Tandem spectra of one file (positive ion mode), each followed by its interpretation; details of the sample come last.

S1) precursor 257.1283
over 60% | 229.1335 [C14H17N2O+ loss of CO]; 257.1284 [C15H17N2O2+ (precursor)]
25 to 60% | 229.0983
5 to 25% | 67.0546 [C5H7+]; 81.0699 [C6H9+]; 95.0854 [C7H11+]; 109.1012 [C8H13+]; 184.1116 [C13H14N+ loss of C2H3NO2]; 187.0857 [C11H11N2O+ loss of C4H6O]; 200.0941; 201.1382 [C13H17N2+ loss of C2O2]; 212.1073 [C14H14NO+ loss of CH3NO]; 228.0891 [C13H12N2O2+•]; 242.1052 [C14H14N2O2+•]
up to 5% | 79.0544 [C6H7+]; 83.0855 [C6H11+]; 91.0541 [C7H7+]; 93.0698 [C7H9+]; 105.0700 [C8H9+]; 145.1010; 214.1078; 240.1013 [C15H14NO2+ loss of NH3]
Assignment: The ion is C15H17N2O2+. Retention 3.8 min.

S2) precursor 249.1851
over 60% | 95.0492 [C6H7O+]; 207.1380 [C13H19O2+ loss of C3H6]; 249.1848 [C16H25O2+ (precursor)]
25 to 60% | 67.0546 [C5H7+]; 81.0701 [C6H9+]; 83.0857 [C6H11+]; 93.0700 [C7H9+]; 95.0855 [C7H11+]; 105.0697 [C8H9+]; 107.0855 [C8H11+]; 119.0856 [C9H11+]; 123.0441 [C7H7O2+]; 123.0803 [C8H11O+]; 133.1011; 147.0801 [C10H11O+]; 147.1172; 189.1633 [C14H21+ loss of C2H4O2]; 221.1903 [C15H25O+ loss of CO]
5 to 25% | 109.1012 [C8H13+]; 111.0805 [C7H11O+]; 121.1011; 231.1743 [C16H23O+ loss of H2O]
Assignment: The ion is C16H25O2+. Retention 3.9 min.

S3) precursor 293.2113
over 60% | 151.1118 [C10H15O+]
25 to 60% | 293.2108 [C18H29O3+ (precursor)]
5 to 25% | 67.0546 [C5H7+]; 71.0859 [C5H11+]; 81.0336 [C5H5O+]; 81.0700 [C6H9+]; 93.0698 [C7H9+]; 95.0492 [C6H7O+]; 95.0855 [C7H11+]; 99.0804 [C6H11O+]; 105.0700 [C8H9+]; 107.0854 [C8H11+]; 109.1013 [C8H13+]; 119.0855 [C9H11+]; 123.0804 [C8H11O+]; 127.1118 [C8H15O+]; 133.1012; 137.0961 [C9H13O+]; 149.0964 [C10H13O+]; 159.1165 [C12H15+]; 177.1273 [C12H17O+]; 275.2007 [C18H27O2+ loss of H2O]
Assignment: The ion is C18H29O3+. Retention 3.9 min.

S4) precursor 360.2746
over 60% | 74.0603 [C3H8NO+]
25 to 60% | 130.1227 [C7H16NO+]; 246.1702 [C12H24NO4+]; 270.0479; 324.0584
5 to 25% | 81.0700 [C6H9+]; 95.0855 [C7H11+]; 98.0603 [C5H8NO+]; 116.1069 [C6H14NO+]; 138.1278 [C9H16N+]; 173.1171 [C9H17O3+]; 174.1492 [C9H20NO2+]; 184.1331 [C10H18NO2+]; 216.1600 [C11H22NO3+]; 238.1805; 269.0451; 288.0582; 324.2538 [C19H34NO3+ loss of 2 H2O]; 328.0580; 360.2763 [C19H38NO5+ (precursor)]
up to 5% | 59.0370; 224.1650
Assignment: The ion is C19H38NO5+. Retention 3.9 min.

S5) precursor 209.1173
over 60% | 93.0699 [C7H9+]; 95.0855 [C7H11+]; 107.0855 [C8H11+]; 135.1167; 145.1012; 163.1117 [C11H15O+ loss of CH2O2]
25 to 60% | 67.0546 [C5H7+]; 79.0544 [C6H7+]; 81.0700 [C6H9+]; 97.0285 [C5H5O2+]; 111.0441 [C6H7O2+ loss of C6H10O]; 119.0854 [C9H11+ loss of C3H6O3]; 121.1012; 209.1163 [C12H17O3+ (precursor)]
5 to 25% | 55.0547 [C4H7+]; 69.0702 [C5H9+]; 83.0856 [C6H11+]; 95.0492 [C6H7O+]; 105.0699 [C8H9+]; 107.0492 [C7H7O+]; 117.0697 [C9H9+ loss of C3H8O3]; 121.0650 [C8H9O+ loss of C4H8O2]
Assignment: The ion is C12H17O3+. Retention 3.9 min.

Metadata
Source given for the study: environmental samples
MS platform: Q Exactive
Study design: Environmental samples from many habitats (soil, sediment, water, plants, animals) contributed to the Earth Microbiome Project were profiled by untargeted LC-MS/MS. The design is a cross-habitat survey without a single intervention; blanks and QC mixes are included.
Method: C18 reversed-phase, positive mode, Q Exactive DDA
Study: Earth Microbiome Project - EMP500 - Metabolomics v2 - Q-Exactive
